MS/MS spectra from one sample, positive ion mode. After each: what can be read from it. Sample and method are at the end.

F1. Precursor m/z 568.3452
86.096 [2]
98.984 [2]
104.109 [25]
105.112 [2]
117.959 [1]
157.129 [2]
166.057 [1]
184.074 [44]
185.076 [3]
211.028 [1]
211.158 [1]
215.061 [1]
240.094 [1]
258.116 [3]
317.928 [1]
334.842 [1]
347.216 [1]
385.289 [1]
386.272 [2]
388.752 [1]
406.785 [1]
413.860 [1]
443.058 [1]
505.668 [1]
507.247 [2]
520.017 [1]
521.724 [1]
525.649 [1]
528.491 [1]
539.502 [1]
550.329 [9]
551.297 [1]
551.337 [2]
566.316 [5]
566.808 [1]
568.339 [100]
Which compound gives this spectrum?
LPC 22:6, C30H50NO7P, [M+H]+; lysophosphatidylcholine by its class-specific fragments. The chain is known only by its carbons and double bonds. tR 5.7 min.
Peaks: 86.096 C5H12N+; 98.984 H4O4P+; 104.109 C5H14NO+; 184.074 C5H15NO4P+; 258.116 C15H16NO3+; 550.329 C30H49NO6P+ (H2O lost); 568.339 C30H51NO7P+ precursor

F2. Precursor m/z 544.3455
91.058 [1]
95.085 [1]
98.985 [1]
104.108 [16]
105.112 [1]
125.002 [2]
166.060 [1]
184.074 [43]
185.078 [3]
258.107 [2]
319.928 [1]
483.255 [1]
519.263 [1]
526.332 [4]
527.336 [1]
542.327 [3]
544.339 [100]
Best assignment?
Lipid: LPC 20:4 (C28H50NO7P, [M+H]+). The chain is known only by its carbons and double bonds. tR 5.8 min.
Peaks: 104.108 C5H14NO+; 184.074 C5H15NO4P+; 526.332 C28H49NO6P+ (H2O lost); 544.339 C28H51NO7P+ precursor

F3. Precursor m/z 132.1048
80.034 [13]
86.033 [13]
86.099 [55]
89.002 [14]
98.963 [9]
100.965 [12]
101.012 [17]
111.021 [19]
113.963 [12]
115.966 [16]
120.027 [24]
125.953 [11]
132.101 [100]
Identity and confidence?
No annotation. tR 5.4 min.

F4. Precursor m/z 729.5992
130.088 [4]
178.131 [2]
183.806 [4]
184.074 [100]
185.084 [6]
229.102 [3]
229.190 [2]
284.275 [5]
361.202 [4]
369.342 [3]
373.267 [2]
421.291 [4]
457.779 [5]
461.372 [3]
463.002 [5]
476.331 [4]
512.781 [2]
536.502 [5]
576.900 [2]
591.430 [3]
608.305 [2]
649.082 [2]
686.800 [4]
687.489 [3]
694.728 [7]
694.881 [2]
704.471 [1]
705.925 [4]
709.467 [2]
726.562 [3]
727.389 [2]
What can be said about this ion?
Fragments are those of a sphingomyelin. Mass fits SM 36:2;O2, C41H81N2O6P, as [M+H]+. tR 7.6 min.
Peaks: 184.074 C5H15NO4P+

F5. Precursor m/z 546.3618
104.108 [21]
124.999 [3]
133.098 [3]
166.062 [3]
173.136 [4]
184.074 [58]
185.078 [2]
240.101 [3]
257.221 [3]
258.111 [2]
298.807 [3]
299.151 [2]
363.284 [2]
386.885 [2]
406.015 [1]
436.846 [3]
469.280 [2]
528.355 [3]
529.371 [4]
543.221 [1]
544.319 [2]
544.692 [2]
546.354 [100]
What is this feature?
lysophosphatidylcholine; LPC 20:3; C28H52NO7P; [M+H]+. tR 6.0 min.
Peaks: 104.108 C5H14NO+; 124.999 C2H6O4P+; 166.062 C5H13NO3P+; 184.074 C5H15NO4P+; 546.354 C28H53NO7P+ precursor

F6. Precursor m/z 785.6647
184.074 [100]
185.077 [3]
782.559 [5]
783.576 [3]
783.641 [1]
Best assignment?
Lipid SM 40:2;O2 (C45H89N2O6P, [M+H]+); chains and positions are not fixed. (p = 0.92). tR 8.5 min.
Peaks: 184.074 C5H15NO4P+

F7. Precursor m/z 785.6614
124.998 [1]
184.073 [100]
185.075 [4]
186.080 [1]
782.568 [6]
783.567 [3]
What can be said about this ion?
SM 40:2;O2, C45H89N2O6P, [M+H]+; sphingomyelin by its class-specific fragments. tR 7.7 min.
Peaks: 184.073 C5H15NO4P+

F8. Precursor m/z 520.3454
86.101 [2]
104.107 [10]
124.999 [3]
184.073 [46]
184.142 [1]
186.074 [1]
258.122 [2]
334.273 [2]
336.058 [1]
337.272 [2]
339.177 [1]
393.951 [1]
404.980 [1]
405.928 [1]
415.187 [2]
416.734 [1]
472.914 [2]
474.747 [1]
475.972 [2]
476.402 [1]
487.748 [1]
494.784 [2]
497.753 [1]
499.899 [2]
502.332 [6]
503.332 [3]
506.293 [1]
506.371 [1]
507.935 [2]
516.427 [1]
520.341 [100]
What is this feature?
lysophosphatidylcholine; LPC 18:2; C26H50NO7P; [M+H]+. tR 5.8 min.
Peaks: 104.107 C5H14NO+; 124.999 C2H6O4P+; 184.073 C5H15NO4P+; 337.272 C21H37O3+; 502.332 C26H49NO6P+ (H2O lost); 520.341 C26H51NO7P+ precursor

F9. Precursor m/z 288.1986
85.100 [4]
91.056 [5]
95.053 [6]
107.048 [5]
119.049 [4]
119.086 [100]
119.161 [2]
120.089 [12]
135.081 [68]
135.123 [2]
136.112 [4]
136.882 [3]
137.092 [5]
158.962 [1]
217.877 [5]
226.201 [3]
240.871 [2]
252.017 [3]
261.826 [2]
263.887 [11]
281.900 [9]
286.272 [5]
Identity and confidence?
Ion C18H26NO2+, likely [M+NH4]+ of C18H22O2; structure open. (p = 0.94). tR 6.7 min.
Ranked candidates for C18H22O2 [M+NH4]+: Dicumyl peroxide, CC(C)(OOC(C)(C)c1ccccc1)c1ccccc1: 0.10; something else: 0.90
Peaks: 85.100 C6H13+; 91.056 C7H7+; 107.048 C7H7O+; 119.086 C9H11+; 135.081 C9H11O+

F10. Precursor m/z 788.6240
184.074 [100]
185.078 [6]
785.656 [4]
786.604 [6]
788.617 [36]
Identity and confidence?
Ion C44H87NO8P+, likely [M+H]+ of C44H86NO8P; structure open. Likely class: Glycerophospholipids. (p = 0.98). tR 7.7 min.
Peaks: 184.074 C5H15NO4P+; 788.617 C44H87NO8P+ precursor

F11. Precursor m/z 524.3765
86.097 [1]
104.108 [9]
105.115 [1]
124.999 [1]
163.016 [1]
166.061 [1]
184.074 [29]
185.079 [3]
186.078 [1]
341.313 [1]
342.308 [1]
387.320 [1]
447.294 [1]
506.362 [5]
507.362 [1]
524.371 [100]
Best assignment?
[M+H]+ of LPC 18:0, C26H54NO7P (rule-based lipid annotation). tR 6.8 min.
Peaks: 104.108 C5H14NO+; 184.074 C5H15NO4P+; 506.362 C26H53NO6P+ (H2O lost); 524.371 C26H55NO7P+ precursor

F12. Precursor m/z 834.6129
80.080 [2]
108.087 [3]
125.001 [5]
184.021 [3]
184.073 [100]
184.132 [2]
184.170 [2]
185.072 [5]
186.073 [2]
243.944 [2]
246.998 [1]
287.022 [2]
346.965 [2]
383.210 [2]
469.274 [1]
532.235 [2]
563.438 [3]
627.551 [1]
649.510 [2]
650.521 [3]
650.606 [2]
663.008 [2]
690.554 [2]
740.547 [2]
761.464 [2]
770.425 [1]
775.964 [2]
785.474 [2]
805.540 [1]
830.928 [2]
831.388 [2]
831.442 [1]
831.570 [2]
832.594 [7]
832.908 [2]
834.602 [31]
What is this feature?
Lipid PC 40:6 (C48H84NO8P, [M+H]+); chains and positions are not fixed. (p = 0.93). tR 8.4 min.
Peaks: 125.001 C2H6O4P+; 184.073 C5H15NO4P+; 834.602 C48H85NO8P+ precursor

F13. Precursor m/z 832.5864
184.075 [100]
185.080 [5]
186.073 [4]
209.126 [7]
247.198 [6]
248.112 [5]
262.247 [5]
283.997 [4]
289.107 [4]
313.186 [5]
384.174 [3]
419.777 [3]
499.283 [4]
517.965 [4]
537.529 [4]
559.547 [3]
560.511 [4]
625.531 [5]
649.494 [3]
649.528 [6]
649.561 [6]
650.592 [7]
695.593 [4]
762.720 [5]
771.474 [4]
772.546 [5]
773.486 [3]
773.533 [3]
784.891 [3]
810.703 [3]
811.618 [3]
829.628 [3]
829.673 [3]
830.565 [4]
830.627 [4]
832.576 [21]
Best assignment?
Ion formula C46H84NNaO8P+; adduct and structure open. This ion alone may not settle the call. (p = 0.97). tR 8.5 min.

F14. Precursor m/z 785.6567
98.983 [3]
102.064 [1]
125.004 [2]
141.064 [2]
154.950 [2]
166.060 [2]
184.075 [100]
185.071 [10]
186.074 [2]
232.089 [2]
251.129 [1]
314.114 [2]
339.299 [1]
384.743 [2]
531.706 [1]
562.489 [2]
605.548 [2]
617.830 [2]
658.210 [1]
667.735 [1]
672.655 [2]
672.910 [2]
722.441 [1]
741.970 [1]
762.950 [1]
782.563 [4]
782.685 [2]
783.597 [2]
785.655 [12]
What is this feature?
[M+H]+ of SM 40:2;O2, C45H89N2O6P (rule-based lipid annotation). tR 6.6 min.

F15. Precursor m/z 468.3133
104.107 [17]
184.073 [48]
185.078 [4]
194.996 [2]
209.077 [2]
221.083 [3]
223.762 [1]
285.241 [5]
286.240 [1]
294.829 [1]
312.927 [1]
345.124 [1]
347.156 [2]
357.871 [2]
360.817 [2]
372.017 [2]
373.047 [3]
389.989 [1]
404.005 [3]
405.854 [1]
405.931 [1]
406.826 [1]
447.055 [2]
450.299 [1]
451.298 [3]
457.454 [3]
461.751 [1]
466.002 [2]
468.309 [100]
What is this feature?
[M+H]+ of LPC 14:0, C22H46NO7P (rule-based lipid annotation). tR 5.4 min.
Peaks: 104.107 C5H14NO+; 184.073 C5H15NO4P+; 221.083 C12H13O4+; 285.241 C17H33O3+; 468.309 C22H47NO7P+ precursor

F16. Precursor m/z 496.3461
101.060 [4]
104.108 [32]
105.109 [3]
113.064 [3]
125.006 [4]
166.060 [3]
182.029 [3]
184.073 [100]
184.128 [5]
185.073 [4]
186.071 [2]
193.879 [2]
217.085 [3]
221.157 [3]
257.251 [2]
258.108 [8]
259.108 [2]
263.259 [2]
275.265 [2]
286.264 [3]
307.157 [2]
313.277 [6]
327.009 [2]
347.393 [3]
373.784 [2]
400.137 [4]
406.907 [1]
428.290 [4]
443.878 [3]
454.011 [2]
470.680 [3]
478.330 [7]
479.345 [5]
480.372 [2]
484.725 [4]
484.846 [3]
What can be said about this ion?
[M+H]+ of LPC 16:0, C24H50NO7P (rule-based lipid annotation). tR 6.1 min.
Peaks: 104.108 C5H14NO+; 184.073 C5H15NO4P+; 258.108 C8H21NO6P+; 313.277 C19H37O3+; 478.330 C24H49NO6P+ (H2O lost)

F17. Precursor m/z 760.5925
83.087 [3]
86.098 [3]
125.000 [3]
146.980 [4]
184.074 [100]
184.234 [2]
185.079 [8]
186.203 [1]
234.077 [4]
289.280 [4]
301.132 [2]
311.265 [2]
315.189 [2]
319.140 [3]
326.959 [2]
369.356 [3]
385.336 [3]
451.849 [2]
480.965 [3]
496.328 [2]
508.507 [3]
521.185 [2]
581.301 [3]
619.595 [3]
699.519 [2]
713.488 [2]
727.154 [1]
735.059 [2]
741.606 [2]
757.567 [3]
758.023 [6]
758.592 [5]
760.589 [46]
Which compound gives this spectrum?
Lipid PC 34:1 (C42H82NO8P, [M+H]+); chains and positions are not fixed. (p = 0.96). tR 8.9 min.
Peaks: 184.074 C5H15NO4P+; 760.589 C42H83NO8P+ precursor

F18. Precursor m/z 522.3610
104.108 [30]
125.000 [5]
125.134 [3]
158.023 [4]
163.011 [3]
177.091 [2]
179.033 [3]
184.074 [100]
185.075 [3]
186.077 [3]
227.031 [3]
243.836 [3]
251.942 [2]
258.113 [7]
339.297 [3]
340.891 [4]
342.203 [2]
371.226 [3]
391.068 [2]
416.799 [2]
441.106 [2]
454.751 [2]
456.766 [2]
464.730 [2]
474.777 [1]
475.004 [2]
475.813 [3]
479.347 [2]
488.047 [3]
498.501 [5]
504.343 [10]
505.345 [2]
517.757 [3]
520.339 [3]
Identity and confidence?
lysophosphatidylcholine; LPC 18:1; C26H52NO7P; [M+H]+. tR 6.1 min.
Peaks: 104.108 C5H14NO+; 125.000 C2H6O4P+; 184.074 C5H15NO4P+; 504.343 C26H51NO6P+ (H2O lost)

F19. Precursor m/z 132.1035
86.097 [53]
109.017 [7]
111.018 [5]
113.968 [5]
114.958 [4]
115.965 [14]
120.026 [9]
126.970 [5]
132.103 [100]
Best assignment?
Ion C6H14NO2+, likely [M+H]+ of C6H13NO2; structure open. (p = 0.93). tR 6.0 min.
Ranked candidates for C6H13NO2 [M+H]+: Leucine, CC(C)CC(N)C(=O)O: 0.49; Isoleucine, CCC(C)C(N)C(=O)O: 0.07; something else: 0.44
Peaks: 86.097 C5H12N+ (CH2O2 lost); 132.103 C6H14NO2+ precursor

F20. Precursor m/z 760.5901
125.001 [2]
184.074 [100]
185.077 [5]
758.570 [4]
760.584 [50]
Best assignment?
Ion C42H83NO8P+, likely [M+H]+ of C42H82NO8P; structure open. (p = 0.96). tR 7.7 min.

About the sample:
Sample origin: Homo sapiens
Instrument: maXis
Study design: Cultures of human cells and their media were analysed by LC-MS on a maXis instrument.
Preparation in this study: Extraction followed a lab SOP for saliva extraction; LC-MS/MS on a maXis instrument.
Material: cell culture
Method: maXis
Dataset: Human cell cultures
